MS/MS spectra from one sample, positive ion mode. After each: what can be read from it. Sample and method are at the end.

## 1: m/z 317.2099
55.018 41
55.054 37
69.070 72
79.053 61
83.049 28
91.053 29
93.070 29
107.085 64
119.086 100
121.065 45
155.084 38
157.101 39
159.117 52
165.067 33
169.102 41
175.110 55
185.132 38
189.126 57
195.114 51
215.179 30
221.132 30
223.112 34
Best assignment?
The ion is C20H29O3+. Confidence 1.00. It comes off at 624 s.

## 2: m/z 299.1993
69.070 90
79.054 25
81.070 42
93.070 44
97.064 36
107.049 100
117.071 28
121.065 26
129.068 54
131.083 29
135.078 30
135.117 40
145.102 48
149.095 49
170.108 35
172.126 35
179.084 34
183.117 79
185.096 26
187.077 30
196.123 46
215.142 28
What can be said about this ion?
The ion is C20H27O2+. Confidence 0.97. It comes off at 625 s.
Ranked candidates for C20H26O2 [M+H]+: Norethynodrel, C#CC1(O)CCC2C3CCC4=C(CCC(=O)C4)C3CCC21C: 26% | not listed: 74%

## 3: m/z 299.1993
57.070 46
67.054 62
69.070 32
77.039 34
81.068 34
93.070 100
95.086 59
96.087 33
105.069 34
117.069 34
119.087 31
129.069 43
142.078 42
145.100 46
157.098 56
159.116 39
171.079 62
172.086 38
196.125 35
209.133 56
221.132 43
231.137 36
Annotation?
The ion is C20H27O2+. Confidence 0.93. It comes off at 626 s.

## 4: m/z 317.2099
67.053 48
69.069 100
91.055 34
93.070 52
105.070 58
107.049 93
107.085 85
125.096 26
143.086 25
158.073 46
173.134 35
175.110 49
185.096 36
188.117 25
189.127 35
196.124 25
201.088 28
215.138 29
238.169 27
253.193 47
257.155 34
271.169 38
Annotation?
The ion is C20H29O3+. Confidence 0.99. It comes off at 628 s.

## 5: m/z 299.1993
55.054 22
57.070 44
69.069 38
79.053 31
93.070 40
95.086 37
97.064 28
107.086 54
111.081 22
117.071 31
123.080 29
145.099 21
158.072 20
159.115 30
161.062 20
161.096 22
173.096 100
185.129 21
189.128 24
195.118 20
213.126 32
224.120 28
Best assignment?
The ion is C20H27O2+. Confidence 0.94. It comes off at 629 s.

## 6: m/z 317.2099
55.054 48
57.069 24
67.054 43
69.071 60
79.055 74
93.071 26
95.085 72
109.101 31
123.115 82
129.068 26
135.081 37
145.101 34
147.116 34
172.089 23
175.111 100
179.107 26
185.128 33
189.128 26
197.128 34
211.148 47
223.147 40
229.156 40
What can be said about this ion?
The ion is C20H29O3+. Confidence 0.99. It comes off at 633 s.

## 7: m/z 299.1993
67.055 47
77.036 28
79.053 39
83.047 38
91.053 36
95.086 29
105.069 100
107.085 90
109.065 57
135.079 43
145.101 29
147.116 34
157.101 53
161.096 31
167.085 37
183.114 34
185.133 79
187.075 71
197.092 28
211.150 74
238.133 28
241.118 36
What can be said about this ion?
The ion is C20H27O2+. Confidence 1.00. It comes off at 634 s.
Ranked candidates: Norethynodrel, C#CC1(O)CCC2C3CCC4=C(CCC(=O)C4)C3CCC21C as [M+H]+: 6% | norethindrone, C#CC1(O)CCC2C3CC=C4CC(=O)CCC4C3CCC21C as [M+H]+: 4% | Gestronol, CC(=O)C1(O)CCC2C3CCC4=CC(=O)CCC4C3CCC21C as [M+H-H2O]+: 4% | not listed: 86%

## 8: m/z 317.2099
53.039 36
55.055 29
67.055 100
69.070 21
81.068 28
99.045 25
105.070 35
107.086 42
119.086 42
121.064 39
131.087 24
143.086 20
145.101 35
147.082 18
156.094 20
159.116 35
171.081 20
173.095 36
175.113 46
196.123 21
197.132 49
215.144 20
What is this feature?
The ion is C20H29O3+. Confidence 0.99. It comes off at 636 s.

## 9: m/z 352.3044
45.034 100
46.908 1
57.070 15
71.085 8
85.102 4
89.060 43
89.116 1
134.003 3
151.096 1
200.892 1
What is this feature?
Ion C18H42NO5+, likely [M+NH4]+ of C18H38O5; structure open. Likely class: Organooxygen compounds. Confidence 0.91. It comes off at 640 s.
Ranked candidates for C18H38O5 [M+NH4]+: 2-[2-[2-(2-decoxyethoxy)ethoxy]ethoxy]ethanol, CCCCCCCCCCOCCOCCOCCOCCO: 48% | 2-[2-[2-(2-decan-2-yloxyethoxy)ethoxy]ethoxy]ethanol, CCCCCCCCC(C)OCCOCCOCCOCCO: 5% | not listed: 47%

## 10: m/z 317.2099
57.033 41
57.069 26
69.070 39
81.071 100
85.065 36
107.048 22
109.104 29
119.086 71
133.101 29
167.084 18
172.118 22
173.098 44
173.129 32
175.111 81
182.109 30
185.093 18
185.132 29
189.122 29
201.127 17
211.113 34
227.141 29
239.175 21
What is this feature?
The ion is C20H29O3+. Confidence 0.99. It comes off at 641 s.
Ranked candidates for C20H28O3 [M+H]+: hydroxyretinoate, CC(C=CC1=C(C)C(O)CCC1(C)C)=CC=CC(C)=CC(=O)O: 9% | 18-hydroxyretinoate, CC(C=CC1=C(CO)CCCC1(C)C)=CC=CC(C)=CC(=O)O: 3% | not listed: 88%

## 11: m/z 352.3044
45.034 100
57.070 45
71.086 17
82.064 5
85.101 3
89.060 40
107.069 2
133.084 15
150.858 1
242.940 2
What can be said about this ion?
Ion C18H42NO5+, likely [M+NH4]+ of C18H38O5; structure open. Likely class: Organooxygen compounds. Confidence 0.91. It comes off at 642 s.
Ranked candidates for C18H38O5 [M+NH4]+: 2-[2-[2-(2-decoxyethoxy)ethoxy]ethoxy]ethanol, CCCCCCCCCCOCCOCCOCCOCCO: 48% | 2-[2-[2-(2-decan-2-yloxyethoxy)ethoxy]ethoxy]ethanol, CCCCCCCCC(C)OCCOCCOCCOCCO: 5% | not listed: 47%

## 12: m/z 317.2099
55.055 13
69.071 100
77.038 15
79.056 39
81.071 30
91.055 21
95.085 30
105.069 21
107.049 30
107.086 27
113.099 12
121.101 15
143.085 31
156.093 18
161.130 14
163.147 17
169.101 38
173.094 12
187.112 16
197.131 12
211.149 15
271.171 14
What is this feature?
The ion is C20H29O3+. Confidence 1.00. It comes off at 643 s.

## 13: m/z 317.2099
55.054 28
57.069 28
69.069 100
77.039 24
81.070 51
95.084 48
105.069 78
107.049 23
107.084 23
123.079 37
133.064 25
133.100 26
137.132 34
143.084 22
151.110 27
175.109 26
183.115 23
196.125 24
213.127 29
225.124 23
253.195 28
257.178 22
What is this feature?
The ion is C20H29O3+. Confidence 0.99. It comes off at 644 s.
Ranked candidates for C20H28O3 [M+H]+: hydroxyretinoate, CC(C=CC1=C(C)C(O)CCC1(C)C)=CC=CC(C)=CC(=O)O: 7% | 5,6-epoxyretinoate, CC(C=CC12OC1(C)CCCC2(C)C)=CC=CC(C)=CC(=O)O: 6% | not listed: 87%

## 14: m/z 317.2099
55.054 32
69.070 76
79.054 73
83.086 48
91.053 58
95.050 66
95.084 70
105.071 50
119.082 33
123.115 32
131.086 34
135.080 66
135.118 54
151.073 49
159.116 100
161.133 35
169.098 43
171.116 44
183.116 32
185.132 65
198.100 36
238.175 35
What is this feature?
The ion is C20H29O3+. Confidence 1.00. It comes off at 645 s.

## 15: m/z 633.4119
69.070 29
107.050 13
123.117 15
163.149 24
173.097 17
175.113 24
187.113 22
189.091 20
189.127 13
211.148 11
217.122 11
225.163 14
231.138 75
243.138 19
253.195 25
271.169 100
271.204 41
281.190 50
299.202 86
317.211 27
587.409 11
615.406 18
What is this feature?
The ion is C40H57O6+. Confidence 0.98. It comes off at 646 s.

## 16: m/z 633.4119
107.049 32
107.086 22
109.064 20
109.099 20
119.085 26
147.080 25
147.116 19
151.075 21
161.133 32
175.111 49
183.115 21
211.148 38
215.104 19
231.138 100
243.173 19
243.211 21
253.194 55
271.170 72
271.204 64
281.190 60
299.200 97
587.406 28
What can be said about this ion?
The ion is C40H57O6+. Confidence 0.98. It comes off at 648 s.

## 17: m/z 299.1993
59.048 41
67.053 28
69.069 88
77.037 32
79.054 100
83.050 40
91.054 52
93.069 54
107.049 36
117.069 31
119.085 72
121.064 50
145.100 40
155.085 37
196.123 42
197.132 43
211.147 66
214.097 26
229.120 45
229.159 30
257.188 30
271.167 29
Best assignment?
The ion is C20H27O2+. Confidence 0.99. It comes off at 648 s.

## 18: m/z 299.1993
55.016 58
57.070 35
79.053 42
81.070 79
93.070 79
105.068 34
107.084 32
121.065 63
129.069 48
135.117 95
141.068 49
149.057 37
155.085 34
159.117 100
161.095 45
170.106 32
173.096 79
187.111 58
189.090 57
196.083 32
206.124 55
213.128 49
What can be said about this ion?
The ion is C20H27O2+. Confidence 0.98. It comes off at 650 s.
Ranked candidates for C20H26O2 [M+H]+: CC12C=CC(=O)C=C1CCC1C2CCC2(C)C(O)CC3CC312: 9% | CC1CC2C3CCC4=CC(=O)CCC4(C)C3=CCC2(C)C1=O: 8% | CC12C=CC3OC3C=C1CCC1C2CCC2(C)C(=O)CCC12: 8% | not listed: 75%

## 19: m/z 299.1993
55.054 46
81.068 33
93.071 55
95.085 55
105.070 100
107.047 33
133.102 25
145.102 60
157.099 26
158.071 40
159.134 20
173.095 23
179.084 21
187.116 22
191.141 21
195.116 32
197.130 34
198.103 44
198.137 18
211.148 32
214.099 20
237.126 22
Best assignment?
The ion is C20H27O2+. Confidence 0.97. It comes off at 650 s.

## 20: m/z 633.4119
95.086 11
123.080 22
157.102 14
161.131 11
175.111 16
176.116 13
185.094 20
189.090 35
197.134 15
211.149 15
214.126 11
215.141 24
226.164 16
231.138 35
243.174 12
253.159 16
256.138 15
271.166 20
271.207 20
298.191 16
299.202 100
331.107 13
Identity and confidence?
The ion is C40H57O6+. Confidence 0.94. It comes off at 651 s.

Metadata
Sample origin: Sandwithia guyanensis
Instrument: 6520 Quadrupole Time-of-Flight LC/MS
Preparation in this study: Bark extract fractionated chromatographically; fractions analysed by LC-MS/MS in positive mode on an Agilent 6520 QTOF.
Material: bark
Fraction: F14
Data set: Sandwithia guyanensis extract and fractions
